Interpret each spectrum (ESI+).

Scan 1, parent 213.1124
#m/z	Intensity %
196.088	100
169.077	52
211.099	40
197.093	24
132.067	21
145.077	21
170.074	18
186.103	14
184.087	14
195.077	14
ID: Main product ions: 196.088 C12H10N3+, 169.077 C11H9N2+. Ion C12H13N4+, likely [M+H]+ of C12H12N4; structure open. RT = 28 s.
Chance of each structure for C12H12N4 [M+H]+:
NC1=CC=C2C(N)=CC=C3C(N)=CC=C1N23: 7%
NC1=CC2=CC(N)=CC3=CC(N)=CC(=C1)N23: 4%
other: 89%

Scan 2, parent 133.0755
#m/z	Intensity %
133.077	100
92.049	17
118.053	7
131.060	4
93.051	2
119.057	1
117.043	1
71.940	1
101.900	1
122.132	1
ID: Assigned ions: 117.043 C7H5N2+, 92.049 C6H6N+. The ion is C8H9N2+. RT = 35 s

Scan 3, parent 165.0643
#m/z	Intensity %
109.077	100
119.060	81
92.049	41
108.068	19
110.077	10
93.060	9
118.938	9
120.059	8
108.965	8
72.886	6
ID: Ion C8H9N2O2+, likely [M+H]+ of C8H8N2O2; structure open. RT = 73 s.
Chance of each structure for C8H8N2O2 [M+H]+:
N-(2-formamidophenyl)formamide, O=CNc1ccccc1NC=O: 30%
Nc1ccccc1NC(=O)C=O (in silico): 7%
3-hydroxy-3,4-dihydro-1H-quinoxalin-2-one, O=C1Nc2ccccc2NC1O: 3%
other: 60%

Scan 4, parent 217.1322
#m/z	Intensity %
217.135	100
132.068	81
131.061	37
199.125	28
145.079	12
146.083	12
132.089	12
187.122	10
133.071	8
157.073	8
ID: Ion C13H17N2O+, likely [M+H]+ of C13H16N2O; structure open. RT = 92 s

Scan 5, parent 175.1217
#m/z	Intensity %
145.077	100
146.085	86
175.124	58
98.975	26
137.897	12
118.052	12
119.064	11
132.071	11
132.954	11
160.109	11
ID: Ion C11H15N2+, likely [M+H]+ of C11H14N2; structure open. RT = 139 s

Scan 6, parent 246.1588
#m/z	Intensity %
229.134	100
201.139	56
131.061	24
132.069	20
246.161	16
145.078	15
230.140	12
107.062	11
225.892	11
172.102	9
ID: Ion formula probably C14H20N3O+. RT = 151 s.
Chance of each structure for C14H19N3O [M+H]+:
NC(=O)CCCCCCc1nc2ccccc2[nH]1 (in silico): 15%
other: 85%

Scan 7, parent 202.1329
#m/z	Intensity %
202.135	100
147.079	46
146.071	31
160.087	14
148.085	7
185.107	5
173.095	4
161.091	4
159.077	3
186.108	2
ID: Ion C12H16N3+, likely [M+H]+ of C12H15N3; structure open. RT = 158 s.
Chance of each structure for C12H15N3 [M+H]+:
7,8,9,10-tetrahydro-6H-azepino[1,2-a]benzimidazol-4-amine, Nc1cccc2c1nc1n2CCCCC1: 24%
7,8,9,10-tetrahydro-6H-azepino[1,2-a]benzimidazol-3-amine, Nc1ccc2c(c1)nc1n2CCCCC1: 22%
Nc1ccc2nc3n(c2c1)CCCCC3 (in silico): 3%
other: 51%

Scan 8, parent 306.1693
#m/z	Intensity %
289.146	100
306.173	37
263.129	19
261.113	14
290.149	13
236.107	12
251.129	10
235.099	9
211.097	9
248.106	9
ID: Ion C18H20N5+, likely [M+H]+ of C18H19N5; structure open. RT = 164 s

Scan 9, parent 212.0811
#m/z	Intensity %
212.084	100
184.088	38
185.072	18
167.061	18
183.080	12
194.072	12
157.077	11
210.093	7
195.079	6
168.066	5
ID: Main product ions: 185.072 C11H9N2O+, 184.088 C11H10N3+, 167.061 C11H7N2+. Ion C12H10N3O+, likely [M+H]+ of C12H9N3O; structure open. RT = 189 s

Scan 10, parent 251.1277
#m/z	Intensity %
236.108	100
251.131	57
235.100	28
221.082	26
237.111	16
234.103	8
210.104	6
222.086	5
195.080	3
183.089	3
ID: The ion is C15H15N4+. RT = 200 s

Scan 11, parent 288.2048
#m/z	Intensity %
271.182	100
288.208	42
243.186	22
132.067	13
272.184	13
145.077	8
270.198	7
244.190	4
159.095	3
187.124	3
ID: Ion C17H26N3O+, likely [M+H]+ of C17H25N3O; structure open. RT = 212 s

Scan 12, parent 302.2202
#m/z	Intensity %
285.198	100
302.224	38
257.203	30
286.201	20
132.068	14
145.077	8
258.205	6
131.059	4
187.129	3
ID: Ion C18H28N3O+, likely [M+H]+ of C18H27N3O; structure open. RT = 229 s.
Chance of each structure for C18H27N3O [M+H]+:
NC(=O)CCCCCCCCCCc1nc2ccccc2[nH]1 (in silico): 21%
other: 79%

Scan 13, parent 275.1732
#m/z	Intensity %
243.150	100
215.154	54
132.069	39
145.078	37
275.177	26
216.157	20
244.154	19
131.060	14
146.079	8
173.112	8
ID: Peaks explained: 243.150 C15H19N2O+, 215.154 C14H19N2+, 131.060 C8H7N2+. Ion C16H23N2O2+, likely [M+H]+ of C16H22N2O2; structure open. RT = 232 s.
Chance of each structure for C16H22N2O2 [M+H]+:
COC(=O)CCCCCCCc1nc2ccccc2[nH]1 (in silico): 22%
other: 78%

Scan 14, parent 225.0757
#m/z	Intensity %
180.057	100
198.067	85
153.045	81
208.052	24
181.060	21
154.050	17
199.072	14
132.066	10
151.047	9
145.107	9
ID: Ion C12H9N4O+, likely [M+H]+ of C12H8N4O; structure open. RT = 234 s

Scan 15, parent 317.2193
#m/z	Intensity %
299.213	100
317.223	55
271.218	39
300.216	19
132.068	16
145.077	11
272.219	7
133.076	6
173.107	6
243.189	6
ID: Peaks explained: 299.213 C19H27N2O+, 271.218 C18H27N2+, 145.077 C9H9N2+. Ion C19H29N2O2+, likely [M+H]+ of C19H28N2O2; structure open. RT = 274 s.
Chance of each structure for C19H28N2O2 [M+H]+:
O=C(O)CCCCCCCCCCCc1nc2ccccc2[nH]1 (in silico): 22%
other: 78%

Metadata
Acquired on: impact
Extract: carbon solid-phase filter
Material: sea surface water
Method: injection 20 uL
Title: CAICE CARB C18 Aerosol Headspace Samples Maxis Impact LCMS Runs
Tags: CAICE
